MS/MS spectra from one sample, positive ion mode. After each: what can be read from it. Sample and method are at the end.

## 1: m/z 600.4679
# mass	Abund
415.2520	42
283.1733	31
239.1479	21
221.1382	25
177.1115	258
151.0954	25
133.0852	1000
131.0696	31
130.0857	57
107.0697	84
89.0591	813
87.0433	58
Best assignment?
[M+NH4]+ of C30H62O10: Polidocanol, CCCCCCCCCCCCOCCOCCOCCOCCOCCOCCOCCOCCOCCO, or an isomer much like it. Class: Organooxygen compounds. Estimated probability 0.94. Elutes at 606 s.
Ranked candidates for C30H62O10 [M+NH4]+: Polidocanol, CCCCCCCCCCCCOCCOCCOCCOCCOCCOCCOCCOCCOCCO (0.43) | something else (0.57)
Fragment ions: m/z 87.0433 C4H7O2+ | m/z 89.0591 C4H9O2+ | m/z 107.0697 C4H11O3+ | m/z 133.0852 C6H13O3+ | m/z 177.1115 C8H17O4+ | m/z 415.2520 C18H39O10+ (C12H27N lost)

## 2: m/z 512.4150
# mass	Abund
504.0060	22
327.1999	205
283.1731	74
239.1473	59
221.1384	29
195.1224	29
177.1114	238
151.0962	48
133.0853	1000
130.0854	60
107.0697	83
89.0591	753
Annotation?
Ion C26H58NO8+, likely [M+NH4]+ of C26H54O8; structure open. Class: Organooxygen compounds. Estimated probability 0.95. Elutes at 608 s.
Ranked candidates for C26H54O8 [M+NH4]+: Dodecylheptaglycol, CCCCCCCCCCCCOCCOCCOCCOCCOCCOCCOCCO (0.30) | CCCCCCCCCCC(C)OCCOCCOCCOCCOCCOCCOCCO (in silico) (0.05) | something else (0.65)
Fragment ions: m/z 89.0591 C4H9O2+ | m/z 107.0697 C4H11O3+ | m/z 133.0853 C6H13O3+ | m/z 151.0962 C6H15O4+ | m/z 177.1114 C8H17O4+ | m/z 239.1473 C10H23O6+ | m/z 283.1731 C12H27O7+ | m/z 327.1999 C14H31O8+ (C12H27N lost)

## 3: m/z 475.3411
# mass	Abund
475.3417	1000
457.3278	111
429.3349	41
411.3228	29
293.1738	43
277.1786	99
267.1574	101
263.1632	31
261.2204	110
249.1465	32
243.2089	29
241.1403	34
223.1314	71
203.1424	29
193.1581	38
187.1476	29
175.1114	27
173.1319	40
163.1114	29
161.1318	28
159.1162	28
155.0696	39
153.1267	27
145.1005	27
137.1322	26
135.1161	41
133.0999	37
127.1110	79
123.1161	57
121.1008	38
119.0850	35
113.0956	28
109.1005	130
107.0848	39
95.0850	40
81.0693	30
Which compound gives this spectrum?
The ion is C29H47O5+. Estimated probability 0.99. Elutes at 610 s.
Fragment ions: m/z 81.0693 C6H9+ | m/z 95.0850 C7H11+ | m/z 107.0848 C8H11+ | m/z 109.1005 C8H13+ | m/z 113.0956 C7H13O+ | m/z 119.0850 C9H11+ | m/z 121.1008 C9H13+ | m/z 123.1161 C9H15+ | m/z 127.1110 C8H15O+ | m/z 133.0999 C10H13+ | m/z 135.1161 C10H15+ | m/z 137.1322 C10H17+ | m/z 145.1005 C11H13+ | m/z 153.1267 C10H17O+ | m/z 155.0696 C8H11O3+ | m/z 159.1162 C12H15+ | m/z 161.1318 C12H17+ | m/z 163.1114 C11H15O+ | m/z 173.1319 C13H17+ | m/z 175.1114 C12H15O+ | m/z 187.1476 C14H19+ | m/z 193.1581 C13H21O+ | m/z 203.1424 C14H19O+ | m/z 223.1314 C13H19O3+ | m/z 243.2089 C18H27+ | m/z 249.1465 C15H21O3+ | m/z 261.2204 C18H29O+ | m/z 263.1632 C16H23O3+ | m/z 267.1574 C15H23O4+ | m/z 277.1786 C17H25O3+ (C12H22O2 lost) | m/z 293.1738 C17H25O4+ (C12H22O lost) | m/z 411.3228 C28H43O2+ (CH2O2 + H2O lost) | m/z 429.3349 C28H45O3+ (CH2O2 lost) | m/z 475.3417 C29H47O5+ (precursor)

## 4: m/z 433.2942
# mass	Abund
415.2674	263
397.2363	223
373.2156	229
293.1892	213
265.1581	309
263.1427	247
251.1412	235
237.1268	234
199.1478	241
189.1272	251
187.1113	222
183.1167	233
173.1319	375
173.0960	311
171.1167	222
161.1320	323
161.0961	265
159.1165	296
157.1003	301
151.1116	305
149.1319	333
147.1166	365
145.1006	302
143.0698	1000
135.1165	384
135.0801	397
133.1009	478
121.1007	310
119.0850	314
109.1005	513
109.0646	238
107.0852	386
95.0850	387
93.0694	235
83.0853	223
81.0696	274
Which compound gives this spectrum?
The ion is C26H41O5+. Estimated probability 1.00. Elutes at 621 s.
Fragment ions: m/z 81.0696 C6H9+ | m/z 83.0853 C6H11+ | m/z 93.0694 C7H9+ | m/z 95.0850 C7H11+ | m/z 107.0852 C8H11+ | m/z 109.0646 C7H9O+ | m/z 109.1005 C8H13+ | m/z 119.0850 C9H11+ | m/z 121.1007 C9H13+ | m/z 133.1009 C10H13+ | m/z 135.0801 C9H11O+ | m/z 135.1165 C10H15+ | m/z 143.0698 C7H11O3+ | m/z 145.1006 C11H13+ | m/z 147.1166 C11H15+ | m/z 149.1319 C11H17+ | m/z 151.1116 C10H15O+ | m/z 157.1003 C12H13+ | m/z 159.1165 C12H15+ | m/z 161.0961 C11H13O+ | m/z 161.1320 C12H17+ | m/z 171.1167 C13H15+ | m/z 173.0960 C12H13O+ | m/z 173.1319 C13H17+ | m/z 183.1167 C14H15+ | m/z 187.1113 C13H15O+ | m/z 189.1272 C13H17O+ | m/z 199.1478 C15H19+ | m/z 237.1268 C17H17O+ (C9H24O4 lost)

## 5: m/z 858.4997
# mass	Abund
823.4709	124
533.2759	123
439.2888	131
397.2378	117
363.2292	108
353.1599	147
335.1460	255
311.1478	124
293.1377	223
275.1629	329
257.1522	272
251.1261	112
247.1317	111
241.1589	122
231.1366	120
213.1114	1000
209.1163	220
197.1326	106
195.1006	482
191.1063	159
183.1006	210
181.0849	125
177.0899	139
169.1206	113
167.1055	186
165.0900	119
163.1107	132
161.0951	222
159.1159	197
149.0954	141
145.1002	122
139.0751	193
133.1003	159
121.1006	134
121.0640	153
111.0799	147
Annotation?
The ion is C47H72NO13+. Estimated probability 0.97. Elutes at 622 s.
Fragment ions: m/z 111.0799 C7H11O+ | m/z 121.0640 C8H9O+ | m/z 121.1006 C9H13+ | m/z 133.1003 C10H13+ | m/z 139.0751 C8H11O2+ | m/z 145.1002 C11H13+ | m/z 149.0954 C10H13O+ | m/z 159.1159 C12H15+ | m/z 161.0951 C11H13O+ | m/z 163.1107 C11H15O+ | m/z 165.0900 C10H13O2+ | m/z 167.1055 C10H15O2+ | m/z 169.1206 C10H17O2+ | m/z 177.0899 C11H13O2+ | m/z 181.0849 C10H13O3+ | m/z 183.1006 C10H15O3+ | m/z 191.1063 C12H15O2+ | m/z 195.1006 C11H15O3+ | m/z 197.1326 C15H17+ | m/z 209.1163 C12H17O3+ | m/z 213.1114 C11H17O4+ | m/z 231.1366 C15H19O2+ | m/z 247.1317 C15H19O3+ | m/z 251.1261 C14H19O4+ | m/z 257.1522 C17H21O2+ | m/z 275.1629 C17H23O3+ | m/z 293.1377 C16H21O5+ | m/z 311.1478 C16H23O6+ | m/z 353.1599 C21H23NO4+• | m/z 363.2292 C25H31O2+ | m/z 397.2378 C28H31NO+• | m/z 439.2888 C21H43O9+ | m/z 533.2759 C32H39NO6+•

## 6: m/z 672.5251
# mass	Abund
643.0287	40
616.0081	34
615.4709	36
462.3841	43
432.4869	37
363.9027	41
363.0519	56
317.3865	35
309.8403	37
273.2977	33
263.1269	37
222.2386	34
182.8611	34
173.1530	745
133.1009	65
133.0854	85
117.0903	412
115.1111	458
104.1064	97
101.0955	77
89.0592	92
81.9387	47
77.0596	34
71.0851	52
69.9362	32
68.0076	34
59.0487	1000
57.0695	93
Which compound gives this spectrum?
Ion C34H74NO11+, likely [M+NH4]+ of C34H70O11; structure open. Class: Organooxygen compounds. Estimated probability 0.95. Elutes at 624 s.
Ranked candidates for C34H70O11 [M+NH4]+: CCCCOC(C)COC(C)COC(C)COC(C)COC(C)COC(C)COC(C)COC(C)COC(C)COC(C)CO (0.20) | CCCCOCC(C)OCC(C)OCC(C)OCC(C)OCC(C)OCC(C)OCC(C)OCC(C)OCC(C)OCC(C)O (in silico) (0.18) | something else (0.62)
Fragment ions: m/z 57.0695 C4H9+ | m/z 59.0487 C3H7O+ | m/z 71.0851 C5H11+ | m/z 89.0592 C4H9O2+ | m/z 101.0955 C6H13O+ | m/z 115.1111 C7H15O+ | m/z 117.0903 C6H13O2+ | m/z 133.0854 C6H13O3+ | m/z 133.1009 C10H13+ | m/z 173.1530 C10H21O2+

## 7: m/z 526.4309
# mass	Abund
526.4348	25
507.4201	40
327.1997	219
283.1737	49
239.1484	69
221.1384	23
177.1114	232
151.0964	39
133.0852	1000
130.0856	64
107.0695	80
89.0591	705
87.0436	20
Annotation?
Ion C27H60NO8+, likely [M+NH4]+ of C27H56O8; structure open. Class: Organooxygen compounds. Estimated probability 0.97. Elutes at 626 s.
Ranked candidates for C27H56O8 [M+NH4]+: CCCCCCCCCCCCCOCCOCCOCCOCCOCCOCCOCCO (0.19) | CCCCCCCCCCCC(C)OCCOCCOCCOCCOCCOCCOCCO (in silico) (0.10) | something else (0.71)
Fragment ions: m/z 107.0695 C4H11O3+ | m/z 239.1484 C10H23O6+ | m/z 283.1737 C12H27O7+ | m/z 327.1997 C14H31O8+ (C13H29N lost) | m/z 526.4348 C27H60NO8+ (precursor)

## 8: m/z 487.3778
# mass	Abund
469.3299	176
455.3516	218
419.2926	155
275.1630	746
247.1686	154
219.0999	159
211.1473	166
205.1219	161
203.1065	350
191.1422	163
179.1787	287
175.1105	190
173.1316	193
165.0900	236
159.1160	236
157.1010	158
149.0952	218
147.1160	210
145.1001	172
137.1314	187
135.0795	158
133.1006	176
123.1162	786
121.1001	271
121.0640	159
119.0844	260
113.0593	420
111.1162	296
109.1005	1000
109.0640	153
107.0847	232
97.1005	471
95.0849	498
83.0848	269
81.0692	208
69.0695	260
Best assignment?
The ion is C31H51O4+. Estimated probability 1.00. Elutes at 628 s.
Fragment ions: m/z 69.0695 C5H9+ | m/z 81.0692 C6H9+ | m/z 83.0848 C6H11+ | m/z 95.0849 C7H11+ | m/z 97.1005 C7H13+ | m/z 107.0847 C8H11+ | m/z 109.0640 C7H9O+ | m/z 109.1005 C8H13+ | m/z 111.1162 C8H15+ | m/z 113.0593 C6H9O2+ | m/z 119.0844 C9H11+ | m/z 121.0640 C8H9O+ | m/z 121.1001 C9H13+ | m/z 123.1162 C9H15+ | m/z 133.1006 C10H13+ | m/z 135.0795 C9H11O+ | m/z 137.1314 C10H17+ | m/z 145.1001 C11H13+ | m/z 147.1160 C11H15+ | m/z 149.0952 C10H13O+ | m/z 157.1010 C12H13+ | m/z 159.1160 C12H15+ | m/z 165.0900 C10H13O2+ | m/z 173.1316 C13H17+ | m/z 175.1105 C12H15O+ | m/z 179.1787 C13H23+ | m/z 191.1422 C13H19O+ | m/z 203.1065 C13H15O2+ | m/z 205.1219 C13H17O2+ | m/z 211.1473 C16H19+ | m/z 219.0999 C13H15O3+ | m/z 247.1686 C16H23O2+ | m/z 275.1630 C17H23O3+

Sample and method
Source given for the study: environmental samples
Acquired on: LTQ Orbitrap Elite
Method: positive mode DDA LC-MS/MS, LTQ Orbitrap Elite
Extract: PPL solid-phase extraction
Material: seawater dissolved organic matter
Setting: coastal pier, diel sampling
Title: Scripps Diel Pier Study 2022 DOM Positive Mode
MassIVE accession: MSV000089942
